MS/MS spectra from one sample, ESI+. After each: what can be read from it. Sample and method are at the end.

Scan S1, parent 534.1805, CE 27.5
163.0384; 100 C9H7O3+
135.0437; 18 C8H7O2+
145.0280; 14 C9H5O2+
117.0333; 6 C8H5O+
89.0388; 3
85.0288; 2
355.1001; 2
97.0288; 2
107.0490; 1
69.0340; 1
251.0697; 1
ID: Ion C22H32NO14+, likely [M+NH4]+ of C22H28O14; structure open.
Candidates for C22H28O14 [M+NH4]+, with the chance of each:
O=C(C=Cc1ccc(OC2OC(CO)C(O)C(O)C2O)c(O)c1)OC1CC(O)(C(=O)O)CC(O)C1O: 0.06
4-O-(4-O-glucopyranosylcaffeoyl)quinic acid, O=C(C=Cc1ccc(OC2OC(CO)C(O)C(O)C2O)c(O)c1)OC1C(O)CC(O)(C(=O)O)CC1O: 0.05
O=C(C=Cc1ccc(O)c(O)c1)OC1CC(O)(C(=O)O)CC(O)C1OC1OC(CO)C(O)C(O)C1O (in silico): 0.03
none of these: 0.86

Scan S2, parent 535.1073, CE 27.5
287.0539; 100 C15H11O6+
153.0177; 6 C7H5O4+
137.0592; 3
535.1049; 3 C24H23O14+ precursor
135.0437; 2
449.1085; 1
ID: Ion formula C24H23O14+; adduct and structure open. Class: Flavonoids.

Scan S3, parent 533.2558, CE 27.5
533.2549; 100 C23H42NaO12+ precursor
445.2028; 37 C19H34NaO10+ (C4H8O2 lost)
335.0930; 4
121.1009; 2 C9H13+
313.1618; 2 C14H26NaO6+
81.0702; 2 C6H9+
73.0288; 2 C3H5O2+
93.0703; 1 C7H9+
95.0858; 1
317.0831; 1
107.0849; 1
335.2199; 1
71.0491; 1
105.0693; 1
163.0375; 1
317.2092; 1
401.2136; 1
69.0699; 1
79.0539; 1
85.0280; 1
95.0488; 1
109.1003; 1
ID: Ion C23H42NaO12+, likely [M+Na]+ of C23H42O12; structure open.

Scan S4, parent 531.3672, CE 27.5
201.1632; 100 C15H21+
147.1164; 82 C11H15+
205.1582; 80 C14H21O+
119.0854; 79 C9H11+
187.1476; 57 C14H19+
145.1008; 53 C11H13+
107.0856; 49 C8H11+
133.1009; 47 C10H13+
131.0853; 45 C10H11+
105.0700; 41 C8H9+
121.1010; 41 C9H13+
159.1163; 37 C12H15+
177.1632; 34 C13H21+
95.0857; 34 C7H11+
93.0701; 30 C7H9+
407.3297; 30 C29H43O+ (C3H8O5 lost)
425.3396; 26 C29H45O2+ (C3H6O4 lost)
135.1164; 26 C10H15+
175.1478; 23 C13H19+
81.0703; 20 C6H9+
189.1630; 19 C14H21+
453.3347; 17 C30H45O3+ (C2H6O3 lost)
ID: Ion formula C32H51O6+; adduct and structure open. Class: Prenol lipids.

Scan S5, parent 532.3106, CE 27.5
105.0700; 100 C8H9+
81.0702; 72 C6H9+
119.0854; 66 C9H11+
95.0857; 64 C7H11+
93.0701; 59 C7H9+
91.0545; 56 C7H7+
107.0856; 51 C8H11+
147.1164; 50 C11H15+
79.0546; 44 C6H7+
73.0289; 44 C3H5O2+
109.1013; 44 C8H13+
69.0341; 40 C4H5O+
67.0548; 36 C5H7+
133.1008; 35 C10H13+
85.0288; 34 C4H5O2+
97.0286; 30 C5H5O2+
57.0342; 28 C3H5O+
69.0704; 26 C5H9+
115.0389; 25 C5H7O3+
121.1009; 20 C9H13+
135.1165; 19 C10H15+
55.0550; 19 C4H7+
ID: Ion formula C26H46NO10+; adduct and structure open. Class: Prenol lipids.

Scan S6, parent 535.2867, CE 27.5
535.2861; 100 C27H44NaO9+ precursor
251.1244; 8 C12H20NaO4+
307.1499; 6
85.0287; 4 C4H5O2+
81.0703; 4 C6H9+
79.0547; 3 C6H7+
91.0546; 3 C7H7+
119.0854; 3 C9H11+
105.0700; 2 C8H9+
67.0547; 2 C5H7+
184.0732; 2 C9H12O4+•
81.0337; 2 C5H5O+
93.0700; 2 C7H9+
107.0856; 2 C8H11+
121.1012; 2 C9H13+
95.0856; 2 C7H11+
157.1011; 2 C12H13+
57.0341; 1 C3H5O+
95.0492; 1 C6H7O+
145.1013; 1 C11H13+
517.3133; 1
83.0860; 1 C6H11+
ID: Ion C27H44NaO9+, likely [M+Na]+ of C27H44O9; structure open.

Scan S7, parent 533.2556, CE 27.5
533.2550; 100 C23H42NaO12+ precursor
445.2029; 39 C19H34NaO10+ (C4H8O2 lost)
335.0944; 2 C11H20NaO10+ (C12H22O2 lost)
313.1604; 2
121.1010; 2 C9H13+
81.0701; 2 C6H9+
93.0700; 2 C7H9+
57.0341; 2 C3H5O+
73.0288; 2 C3H5O2+
107.0855; 1
317.0844; 1
95.0858; 1
69.0704; 1
71.0497; 1
335.2210; 1
105.0699; 1
317.2107; 1
87.0442; 1
91.0547; 1
95.0494; 1
109.1016; 1
123.1170; 1
ID: Ion C23H42NaO12+, likely [M+Na]+ of C23H42O12; structure open.

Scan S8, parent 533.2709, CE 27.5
533.2700; 100 C27H42NaO9+ precursor
307.1523; 5 C15H24NaO5+
119.0851; 4 C9H11+
251.1248; 4 C12H20NaO4+
305.1346; 3 C15H22NaO5+
91.0544; 3 C7H7+
67.0547; 3 C5H7+
93.0701; 3 C7H9+
81.0702; 2 C6H9+
249.1097; 2 C12H18NaO4+
95.0856; 2 C7H11+
105.0699; 2 C8H9+
55.0549; 2 C4H7+
83.0859; 2 C6H11+
107.0856; 2 C8H11+
79.0546; 2 C6H7+
81.0338; 1 C5H5O+
121.1011; 1 C9H13+
95.0492; 1 C6H7O+
145.1011; 1 C11H13+
57.0341; 1 C3H5O+
133.1009; 1 C10H13+
ID: Ion C27H42NaO9+, likely [M+Na]+ of C27H42O9; structure open.

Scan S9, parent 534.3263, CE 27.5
137.0957; 100 C9H13O+
337.2360; 41 C20H33O4+ (C6H15NO6 lost)
95.0857; 16 C7H11+
93.0701; 15 C7H9+
319.2255; 12
121.1009; 9 C9H13+
81.0702; 8 C6H9+
69.0704; 7 C5H9+
119.0853; 7 C9H11+
85.0287; 7 C4H5O2+
109.1012; 6 C8H13+
95.0492; 5 C6H7O+
107.0856; 5 C8H11+
105.0699; 4 C8H9+
67.0548; 4
79.0547; 4
69.0341; 3
301.2151; 3
133.1006; 3
91.0544; 3
145.1008; 3
71.0496; 3
ID: Ion C26H48NO10+, likely [M+NH4]+ of C26H44O10; structure open.

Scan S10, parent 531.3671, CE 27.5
471.3460; 100 C30H47O4+ (C2H4O2 lost)
121.1010; 99 C9H13+
107.0856; 94 C8H11+
189.1631; 90 C14H21+
133.1009; 86 C10H13+
187.1476; 80 C14H19+
119.0853; 71 C9H11+
95.0857; 65 C7H11+
201.1633; 64 C15H21+
145.1009; 48 C11H13+
425.3412; 42
147.1165; 40 C11H15+
175.1475; 39 C13H19+
163.1475; 38 C12H19+
109.1012; 37 C8H13+
135.1165; 36 C10H15+
93.0701; 36 C7H9+
105.0698; 35 C8H9+
81.0701; 34 C6H9+
393.3141; 31
161.1320; 29 C12H17+
149.1323; 29 C11H17+
ID: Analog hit: 2a-Acetoxy-3,22-stictandione | CC(=O)OC1CC2(C)C(CCC3(C)C2CCC2C4(C)CCC(C)(C)C(=O)C4CCC23C)C(C)(C)C1=O | [M+H]+ | delta +31.9898 | +O2. Ion C32H51O6+, neutral C32H50O6. Most simply two more oxygens, position undetermined. The link is tentative.

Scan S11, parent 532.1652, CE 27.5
147.0437; 100 C9H7O2+
111.0440; 23 C6H7O2+
119.0490; 21 C8H7O+
129.0543; 18 C6H9O3+
95.0493; 15 C6H7O+
83.0495; 14 C5H7O+
139.0386; 13 C7H7O3+
157.0490; 12 C7H9O4+
193.0702; 11 C7H13O6+
175.0595; 10 C7H11O5+
69.0340; 9 C4H5O+
147.0645; 9 C6H11O4+
123.0438; 8 C7H7O2+
93.0337; 6 C6H5O+
91.0545; 5 C7H7+
323.0758; 5 C15H15O8+
263.0543; 5 C13H11O6+
67.0548; 4 C5H7+
85.0287; 4
217.0486; 4
121.0282; 3
189.0535; 3
ID: Ion C22H30NO14+, likely [M+NH4]+ of C22H26O14; structure open.

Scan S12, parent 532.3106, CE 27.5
203.1789; 100 C15H23+
147.1164; 75 C11H15+
105.0699; 68 C8H9+
119.0854; 60 C9H11+
95.0857; 49 C7H11+
81.0702; 44 C6H9+
69.0341; 43 C4H5O+
85.0288; 41 C4H5O2+
97.0286; 38 C5H5O2+
109.1012; 37 C8H13+
115.0389; 34 C5H7O3+
107.0856; 34 C8H11+
133.1008; 33 C10H13+
93.0701; 28 C7H9+
87.0444; 25 C4H7O2+
91.0544; 23 C7H7+
133.0492; 22 C5H9O4+
57.0342; 20 C3H5O+
121.1011; 19 C9H13+
67.0548; 18 C5H7+
161.1320; 16 C12H17+
69.0704; 13 C5H9+
ID: Ion C26H46NO10+, likely [M+NH4]+ of C26H42O10; structure open. Class: Prenol lipids.

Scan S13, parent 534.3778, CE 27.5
107.0856; 100 C8H11+
119.0852; 67 C9H11+
133.1008; 65 C10H13+
471.3450; 64 C30H47O4+ (CH5NO2 lost)
105.0698; 48 C8H9+
95.0857; 46 C7H11+
187.1479; 45 C14H19+
93.0701; 44 C7H9+
145.1007; 40 C11H13+
159.1163; 37 C12H15+
121.1012; 37 C9H13+
109.1015; 34 C8H13+
131.0850; 34 C10H11+
173.1321; 33 C13H17+
453.3339; 32
499.3364; 32
147.1161; 28 C11H15+
91.0544; 24 C7H7+
161.1320; 23 C12H17+
81.0702; 23 C6H9+
185.1322; 23 C14H17+
79.0545; 23 C6H7+
ID: Ion formula C31H52NO6+; adduct and structure open.

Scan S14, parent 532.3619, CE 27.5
515.3350; 100 C31H47O6+ (NH3 lost)
187.1475; 77 C14H19+
409.3091; 45 C28H41O2+ (C3H9NO4 lost)
145.1007; 37 C11H13+
119.0854; 33 C9H11+
189.1632; 33 C14H21+
95.0856; 32 C7H11+
121.1011; 30 C9H13+
107.0856; 26 C8H11+
105.0698; 23 C8H9+
133.1008; 23 C10H13+
175.1478; 23 C13H19+
109.1011; 22 C8H13+
81.0702; 20 C6H9+
159.1166; 19 C12H15+
201.1628; 18 C15H21+
437.3026; 18
111.0805; 18 C7H11O+
455.3120; 18
147.1161; 17 C11H15+
93.0702; 17 C7H9+
213.1632; 17 C16H21+
ID: Best ion formula, uncertain: C31H50NO6+. Class: Prenol lipids.

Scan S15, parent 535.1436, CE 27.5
163.0384; 100 C9H7O3+
135.0437; 43 C8H7O2+
139.0385; 40 C7H7O3+
111.0441; 20 C6H7O2+
343.0799; 18 C18H15O7+ (C7H12O6 lost)
181.0488; 17 C9H9O4+
145.0281; 16 C9H5O2+
117.0334; 10 C8H5O+
107.0492; 9 C7H7O+
297.0746; 6 C17H13O5+
89.0389; 5 C7H5+
137.0591; 4
121.0282; 4
93.0338; 4
295.0589; 3
91.0542; 3
325.0696; 3
127.0388; 3
349.0650; 3
481.1123; 3
69.0341; 3
379.0801; 3
ID: Ion C25H27O13+, likely [M+H]+ of C25H26O13; structure open. Class: Organooxygen compounds.

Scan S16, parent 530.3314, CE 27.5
81.0339; 100 C5H5O+
285.1686; 72 C15H25O5+
211.1322; 67 C12H19O3+
91.0544; 56 C7H7+
193.1216; 54 C12H17O2+
85.0287; 47 C4H5O2+
81.0703; 46 C6H9+
105.0699; 45 C8H9+
67.0548; 44 C5H7+
95.0493; 42 C6H7O+
79.0546; 41 C6H7+
495.2936; 36 C27H43O8+ (H2O + NH3 lost)
119.0854; 36 C9H11+
93.0701; 31 C7H9+
83.0495; 30 C5H7O+
57.0342; 29 C3H5O+
83.0859; 28 C6H11+
55.0549; 28 C4H7+
175.1112; 24 C12H15O+
147.1164; 23 C11H15+
267.1583; 22 C15H23O4+
157.1008; 21 C12H13+
ID: Ion C27H48NO9+, likely [M+NH4]+ of C27H44O9; structure open.

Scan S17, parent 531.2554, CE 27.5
531.2543; 100 C27H40NaO9+ precursor
107.0854; 6 C8H11+
305.1360; 5 C15H22NaO5+
119.0854; 5 C9H11+
93.0701; 4 C7H9+
79.0544; 4 C6H7+
81.0703; 4 C6H9+
145.1007; 4 C11H13+
91.0545; 3 C7H7+
249.1098; 3 C12H18NaO4+
95.0856; 3 C7H11+
105.0697; 2 C8H9+
55.0549; 2 C4H7+
121.1012; 2 C9H13+
83.0496; 2 C5H7O+
283.1537; 2 C15H23O5+
109.1011; 1 C8H13+
81.0340; 1 C5H5O+
131.0854; 1 C10H11+
133.1010; 1 C10H13+
159.1158; 1 C12H15+
107.0489; 1 C7H7O+
ID: Ion C27H40NaO9+, likely [M+Na]+ of C27H40O9; structure open.

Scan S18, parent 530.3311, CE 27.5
81.0703; 100 C6H9+
285.1685; 79 C15H25O5+
147.1164; 63 C11H15+
81.0339; 53 C5H5O+
105.0699; 52 C8H9+
91.0545; 50 C7H7+
119.0854; 46 C9H11+
267.1580; 44 C15H23O4+
67.0548; 41 C5H7+
495.2933; 39 C27H43O8+ (H2O + NH3 lost)
211.1322; 37 C12H19O3+
79.0545; 34 C6H7+
121.1010; 33 C9H13+
93.0701; 29 C7H9+
95.0856; 29 C7H11+
123.1165; 28 C9H15+
193.1220; 27 C12H17O2+
85.0288; 24 C4H5O2+
107.0855; 23 C8H11+
55.0549; 23 C4H7+
157.1006; 22 C12H13+
83.0859; 22 C6H11+
ID: Ion C27H48NO9+, likely [M+NH4]+ of C27H44O9; structure open.

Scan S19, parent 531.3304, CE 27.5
107.0856; 100 C8H11+
119.0854; 75 C9H11+
105.0700; 56 C8H9+
133.1010; 54 C10H13+
93.0701; 53 C7H9+
95.0857; 52 C7H11+
159.1164; 52 C12H15+
145.1008; 50 C11H13+
121.1009; 42 C9H13+
201.1632; 41 C15H21+
81.0702; 36 C6H9+
173.1319; 33 C13H17+
454.3384; 31
131.0855; 30 C10H11+
83.0496; 30 C5H7O+
147.1164; 29 C11H15+
135.1164; 28 C10H15+
157.1009; 28 C12H13+
91.0544; 27 C7H7+
453.3390; 26
187.1475; 26 C14H19+
175.1476; 26 C13H19+
ID: Ion formula C31H47O7+; adduct and structure open.

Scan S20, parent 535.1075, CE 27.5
287.0541; 100 C15H11O6+
153.0178; 6 C7H5O4+
449.1060; 6 C21H21O11+ (C3H2O3 lost)
535.1069; 6 C24H23O14+ precursor
85.0288; 4
69.0341; 3
135.0438; 3
81.0339; 2
491.1187; 2
127.0386; 2
93.0702; 1
517.0953; 1
81.0703; 1
95.0858; 1
97.0284; 1
121.1009; 1
107.0856; 1
109.0285; 1
71.0496; 1
109.1012; 1
119.0854; 1
ID: Ion C24H23O14+, likely [M+H]+ of C24H22O14; structure open.

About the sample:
Species named by the depositors: Nerium oleander
Mass spectrometer: Q Exactive
Study: Reference metabolome of Nerium oleander, several tissues, redundant spectra removed
